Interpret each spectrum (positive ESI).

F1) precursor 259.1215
89.0387 1
91.0542 9 C7H7+
100.1112 1
103.0533 1
115.0550 1
120.0424 1
134.9547 1
153.0573 2
154.0645 28 C11H8N+
154.1269 1
155.0610 6
180.0636 1
181.0753 16 C12H9N2+
182.0820 3
183.0916 1
259.1213 100 C18H15N2+ precursor
ID: Ion C18H15N2+, likely [M+H]+ of C18H14N2; structure open. Estimated probability 0.99. RT 6.4 min.
Structure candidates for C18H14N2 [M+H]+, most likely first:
1-benzyl-9H-pyrido[3,4-b]indole, c1ccc(Cc2nccc3c2[nH]c2ccccc23)cc1: 0.25
Marinoquinoline C, c1ccc(Cc2nc3ccccc3c3cc[nH]c23)cc1: 0.08
not listed: 0.67

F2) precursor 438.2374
72.0798 3
92.0499 3
100.1115 100 C6H14N+
101.1152 6
119.0732 2
120.0442 85
121.0472 6
130.0615 2
146.0584 2
158.0575 2
159.0646 2
164.0683 12 C9H10NO2+
174.0896 3
176.0713 2
184.0753 26 C12H10NO+
202.0836 3
254.0779 3
258.0728 2
321.1221 75 C19H17N2O3+
322.1255 8
365.1478 2
366.1554 2
413.1598 2
422.1219 14
438.2370 41 C25H32N3O4+ precursor
ID: Ion C25H32N3O4+, likely [M+H]+ of C25H31N3O4; structure open. Likely class: Benzene and substituted derivatives. Estimated probability 0.99. RT 6.4 min.

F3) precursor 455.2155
72.0816 2
100.1115 100 C6H14N+
101.1148 6
117.0713 3
120.0445 16
121.0293 6
121.0504 1
142.0652 2
145.0644 3
164.0694 8 C9H10NO2+
173.0590 8 C11H9O2+
201.0536 96 C12H9O3+
202.0579 10
219.0646 24 C12H11O4+
220.0685 4
294.1098 7 C18H16NO3+
295.1123 1
338.1009 86 C19H16NO5+
339.1039 12
340.1052 1
382.1271 4
455.2158 31 C25H31N2O6+ precursor
ID: Ion C25H31N2O6+, likely [M+H]+ of C25H30N2O6; structure open. Estimated probability 0.94. RT 6.4 min.

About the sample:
Acquired on: ESI-qQTOF Impact II
Sample: medium: A1 medium; run type: medium control
Study: Streptomyces sp. BRA-346 ChemicalElicitation
Tags: Marine Bacteria, Chemical Elicitation, Epoxyketone peptides, Proteasome inhibitors, Metabolomics, NP3_MS_Workflow
